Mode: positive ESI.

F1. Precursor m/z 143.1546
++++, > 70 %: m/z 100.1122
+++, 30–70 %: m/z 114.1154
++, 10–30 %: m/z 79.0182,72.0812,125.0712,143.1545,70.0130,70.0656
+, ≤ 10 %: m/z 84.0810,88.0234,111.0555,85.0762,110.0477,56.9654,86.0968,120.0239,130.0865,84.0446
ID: The ion is C8H19N2+. (p = 0.99). RT 36 s.
Peak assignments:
m/z 143.1545 C8H19N2+ precursor
m/z 100.1122 C6H14N+
m/z 84.0810 C5H10N+
m/z 72.0812 C4H10N+
m/z 70.0656 C4H8N+

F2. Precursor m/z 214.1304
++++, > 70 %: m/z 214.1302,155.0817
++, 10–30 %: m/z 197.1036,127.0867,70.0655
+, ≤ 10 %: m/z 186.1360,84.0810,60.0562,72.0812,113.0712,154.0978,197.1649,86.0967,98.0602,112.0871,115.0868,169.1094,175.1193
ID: Likely formula C8H15N5O2 ([M+H]+, ion C8H16N5O2+). Class: Carboxylic acids and derivatives. (p = 0.99). RT 38 s.
Candidates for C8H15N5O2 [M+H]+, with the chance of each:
2-[3-[(2S)-3,6-dioxopiperazin-2-yl]propyl]guanidine, NC(N)=NCCCC1NC(=O)CNC1=O (0.40)
CNC(=O)C(CCCN=C(N)N)N=C=O (0.07)
none of these (0.53)
Peak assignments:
m/z 214.1302 C8H16N5O2+ precursor
m/z 197.1036 C8H13N4O2+
m/z 186.1360 C7H16N5O+
m/z 155.0817 C7H11N2O2+
m/z 154.0978 C7H12N3O+
m/z 127.0867 C6H11N2O+
m/z 113.0712 C5H9N2O+
m/z 86.0967 C5H12N+
m/z 84.0810 C5H10N+
m/z 72.0812 C4H10N+
m/z 70.0655 C4H8N+

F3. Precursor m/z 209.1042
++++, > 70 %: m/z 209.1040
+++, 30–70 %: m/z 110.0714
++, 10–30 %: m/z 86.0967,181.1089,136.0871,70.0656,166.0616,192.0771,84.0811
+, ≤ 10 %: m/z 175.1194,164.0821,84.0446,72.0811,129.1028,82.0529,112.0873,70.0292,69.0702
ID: The ion is C9H13N4O2+. Class: Carboxylic acids and derivatives. (p = 1.00). RT 38 s.
Peak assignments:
m/z 209.1040 C9H13N4O2+ precursor
m/z 192.0771 C9H10N3O2+
m/z 181.1089 C8H13N4O+
m/z 166.0616 C7H8N3O2+
m/z 164.0821 C8H10N3O+
m/z 136.0871 C7H10N3+
m/z 112.0873 C5H10N3+
m/z 110.0714 C5H8N3+
m/z 84.0811 C5H10N+
m/z 84.0446 C4H6NO+
m/z 72.0811 C4H10N+
m/z 70.0656 C4H8N+
m/z 70.0292 C3H4NO+
m/z 69.0702 C5H9+

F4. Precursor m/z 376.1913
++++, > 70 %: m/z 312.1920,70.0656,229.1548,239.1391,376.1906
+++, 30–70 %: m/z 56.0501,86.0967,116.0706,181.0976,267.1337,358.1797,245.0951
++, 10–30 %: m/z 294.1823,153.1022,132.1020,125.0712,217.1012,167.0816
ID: Likely formula C16H29N3O5S ([M+H]+, ion C16H30N3O5S+). (p = 0.95). RT 79 s.
Candidates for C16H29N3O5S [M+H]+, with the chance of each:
CCC(C)C(NC(=O)C1CCCN1C(=O)C(N)CCS(C)=O)C(=O)O (in silico) (0.12)
CC(C)CC(NC(=O)C1CCCN1C(=O)C(N)CCS(C)=O)C(=O)O (in silico) (0.06)
none of these (0.82)
Peak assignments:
m/z 376.1906 C16H30N3O5S+ precursor
m/z 358.1797 C16H28N3O4S+
m/z 312.1920 C15H26N3O4+
m/z 294.1823 C15H24N3O3+
m/z 267.1337 C13H19N2O4+
m/z 245.0951 C10H17N2O3S+
m/z 239.1391 C12H19N2O3+
m/z 229.1548 C11H21N2O3+
m/z 217.1012 C9H17N2O2S+
m/z 181.0976 C9H13N2O2+
m/z 167.0816 C8H11N2O2+
m/z 153.1022 C8H13N2O+
m/z 132.1020 C6H14NO2+
m/z 125.0712 C6H9N2O+
m/z 116.0706 C5H10NO2+
m/z 86.0967 C5H12N+
m/z 70.0656 C4H8N+
m/z 56.0501 C3H6N+

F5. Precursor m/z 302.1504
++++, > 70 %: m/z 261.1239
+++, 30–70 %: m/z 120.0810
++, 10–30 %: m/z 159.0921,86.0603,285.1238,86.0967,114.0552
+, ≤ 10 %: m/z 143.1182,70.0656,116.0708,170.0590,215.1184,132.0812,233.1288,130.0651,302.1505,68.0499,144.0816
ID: The ion is C16H20N3O3+. Another ion of the same compound would help confirm this. (p = 0.92). RT 234 s.
Peak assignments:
m/z 302.1505 C16H20N3O3+ precursor
m/z 285.1238 C16H17N2O3+
m/z 261.1239 C14H17N2O3+
m/z 215.1184 C13H15N2O+
m/z 159.0921 C10H11N2+
m/z 143.1182 C7H15N2O+
m/z 120.0810 C8H10N+
m/z 116.0708 C5H10NO2+
m/z 114.0552 C5H8NO2+
m/z 86.0967 C5H12N+
m/z 86.0603 C4H8NO+
m/z 70.0656 C4H8N+

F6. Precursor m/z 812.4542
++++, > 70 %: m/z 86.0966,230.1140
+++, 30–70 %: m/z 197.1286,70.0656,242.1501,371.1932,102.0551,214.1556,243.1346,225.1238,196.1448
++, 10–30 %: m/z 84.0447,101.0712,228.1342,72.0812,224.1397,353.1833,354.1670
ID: Likely formula C36H61N9O12 ([M+H]+, ion C36H62N9O12+). (p = 0.98). RT 284 s.
Peak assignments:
m/z 371.1932 C16H27N4O6+
m/z 243.1346 C11H19N2O4+
m/z 242.1501 C11H20N3O3+
m/z 230.1140 C9H16N3O4+
m/z 228.1342 C10H18N3O3+
m/z 225.1238 C11H17N2O3+
m/z 224.1397 C11H18N3O2+
m/z 214.1556 C10H20N3O2+
m/z 197.1286 C10H17N2O2+
m/z 196.1448 C10H18N3O+
m/z 102.0551 C4H8NO2+
m/z 101.0712 C4H9N2O+
m/z 86.0966 C5H12N+
m/z 84.0447 C4H6NO+
m/z 72.0812 C4H10N+
m/z 70.0656 C4H8N+

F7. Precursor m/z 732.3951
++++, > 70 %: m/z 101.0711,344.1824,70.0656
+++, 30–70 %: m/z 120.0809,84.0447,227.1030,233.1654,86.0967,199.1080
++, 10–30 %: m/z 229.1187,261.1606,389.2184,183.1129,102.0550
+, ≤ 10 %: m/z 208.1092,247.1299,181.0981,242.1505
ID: The ion is C35H54N7O10+. Class: Carboxylic acids and derivatives. (p = 0.94). RT 296 s.
Peak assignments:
m/z 344.1824 C15H26N3O6+
m/z 261.1606 C15H21N2O2+
m/z 242.1505 C11H20N3O3+
m/z 233.1654 C14H21N2O+
m/z 229.1187 C10H17N2O4+
m/z 227.1030 C10H15N2O4+
m/z 208.1092 C10H14N3O2+
m/z 199.1080 C9H15N2O3+
m/z 183.1129 C9H15N2O2+
m/z 181.0981 C9H13N2O2+
m/z 120.0809 C8H10N+
m/z 102.0550 C4H8NO2+
m/z 101.0711 C4H9N2O+
m/z 86.0967 C5H12N+
m/z 84.0447 C4H6NO+
m/z 70.0656 C4H8N+

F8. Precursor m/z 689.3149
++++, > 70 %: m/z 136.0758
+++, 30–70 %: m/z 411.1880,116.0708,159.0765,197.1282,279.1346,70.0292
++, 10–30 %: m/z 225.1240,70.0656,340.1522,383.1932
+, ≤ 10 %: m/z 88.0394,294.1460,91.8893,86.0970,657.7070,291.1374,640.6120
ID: Likely formula C32H44N6O11 ([M+H]+, ion C32H45N6O11+). Class: Polypeptides. (p = 0.96). RT 330 s.
Peak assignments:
m/z 383.1932 C17H27N4O6+
m/z 340.1522 C17H24O7+•
m/z 294.1460 C14H20N3O4+
m/z 279.1346 C14H19N2O4+
m/z 225.1240 C11H17N2O3+
m/z 197.1282 C10H17N2O2+
m/z 159.0765 C6H11N2O3+
m/z 136.0758 C8H10NO+
m/z 116.0708 C5H10NO2+
m/z 88.0394 C3H6NO2+
m/z 86.0970 C5H12N+
m/z 70.0656 C4H8N+
m/z 70.0292 C3H4NO+

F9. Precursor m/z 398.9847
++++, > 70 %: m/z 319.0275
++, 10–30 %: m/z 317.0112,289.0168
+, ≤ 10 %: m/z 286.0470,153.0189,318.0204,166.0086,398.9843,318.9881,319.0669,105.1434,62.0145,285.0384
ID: Likely formula C15H10O9S2 ([M+H]+, ion C15H11O9S2+). (p = 0.97). RT 543 s.
Candidates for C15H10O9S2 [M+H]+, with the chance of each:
O=c1cc(-c2ccc(O)c(O)c2SS(=O)(=O)O)oc2cc(O)cc(O)c12 (in silico) (0.13)
none of these (0.87)
Peak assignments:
m/z 398.9843 C15H11O9S2+ precursor
m/z 319.0275 C15H11O6S+
m/z 317.0112 C15H9O6S+
m/z 289.0168 C14H9O5S+
m/z 153.0189 C7H5O4+

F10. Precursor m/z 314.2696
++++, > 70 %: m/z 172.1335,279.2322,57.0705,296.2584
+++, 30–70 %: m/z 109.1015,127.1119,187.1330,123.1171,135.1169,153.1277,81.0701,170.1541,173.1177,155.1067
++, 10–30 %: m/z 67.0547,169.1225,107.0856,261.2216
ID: The ion is C18H36NO3+. Class: Fatty Acyls. (p = 1.00). RT 610 s.
Peak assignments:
m/z 296.2584 C18H34NO2+
m/z 279.2322 C18H31O2+
m/z 261.2216 C18H29O+
m/z 187.1330 C10H19O3+
m/z 173.1177 C9H17O3+
m/z 172.1335 C9H18NO2+
m/z 170.1541 C10H20NO+
m/z 169.1225 C10H17O2+
m/z 155.1067 C9H15O2+
m/z 153.1277 C10H17O+
m/z 135.1169 C10H15+
m/z 127.1119 C8H15O+
m/z 123.1171 C9H15+
m/z 109.1015 C8H13+
m/z 107.0856 C8H11+
m/z 81.0701 C6H9+
m/z 67.0547 C5H7+
m/z 57.0705 C4H9+

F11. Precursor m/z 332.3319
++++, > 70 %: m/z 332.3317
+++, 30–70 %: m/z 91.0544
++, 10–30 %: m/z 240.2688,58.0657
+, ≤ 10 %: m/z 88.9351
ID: Benzyl-dimethyl-tetradecylammonium, CCCCCCCCCCCCCC[N+](C)(C)Cc1ccccc1 or a close isomer (C23H42N, [M]+). Class: Benzene and substituted derivatives. (p = 0.97). RT 633 s.
Candidates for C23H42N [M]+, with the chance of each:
Benzyl-dimethyl-tetradecylammonium, CCCCCCCCCCCCCC[N+](C)(C)Cc1ccccc1 (0.97)
none of these (0.03)
Peak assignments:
m/z 332.3317 C23H42N+ precursor
m/z 240.2688 C16H34N+
m/z 91.0544 C7H7+
m/z 58.0657 C3H8N+

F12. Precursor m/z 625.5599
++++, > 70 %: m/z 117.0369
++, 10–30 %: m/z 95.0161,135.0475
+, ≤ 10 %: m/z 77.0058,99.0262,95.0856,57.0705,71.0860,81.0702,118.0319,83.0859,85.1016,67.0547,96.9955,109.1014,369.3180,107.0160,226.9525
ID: Level 4: C39H76O3S | [M+H]+. RT 713 s.
Peak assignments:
m/z 135.0475 C5H11O2S+
m/z 117.0369 C5H9OS+
m/z 99.0262 C5H7S+
m/z 95.0856 C7H11+
m/z 95.0161 C2H7O2S+
m/z 81.0702 C6H9+
m/z 77.0058 C2H5OS+
m/z 71.0860 C5H11+
m/z 57.0705 C4H9+

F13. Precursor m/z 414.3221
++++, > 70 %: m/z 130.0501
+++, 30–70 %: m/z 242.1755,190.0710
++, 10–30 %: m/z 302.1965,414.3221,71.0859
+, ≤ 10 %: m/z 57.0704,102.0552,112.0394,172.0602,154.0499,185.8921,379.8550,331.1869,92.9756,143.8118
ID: Likely formula C23H43NO5 ([M+H]+, ion C23H44NO5+). (p = 0.96). RT 727 s.
Peak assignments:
m/z 414.3221 C23H44NO5+ precursor
m/z 302.1965 C15H28NO5+
m/z 242.1755 C13H24NO3+
m/z 190.0710 C7H12NO5+
m/z 130.0501 C5H8NO3+
m/z 71.0859 C5H11+
m/z 57.0704 C4H9+

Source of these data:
Organism: Bacteroides ovatus
Acquired on: Q Exactive
Study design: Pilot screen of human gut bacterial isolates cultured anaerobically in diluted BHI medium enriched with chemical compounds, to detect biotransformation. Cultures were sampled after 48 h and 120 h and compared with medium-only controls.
Time: 48 h
Medium: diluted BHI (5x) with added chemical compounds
Extract: methanol-water (1:1)
Setting: anaerobic culture
Method: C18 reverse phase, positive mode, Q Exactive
Project: Human Gut Bacteria Biotransformation test on BHI5x
Tags: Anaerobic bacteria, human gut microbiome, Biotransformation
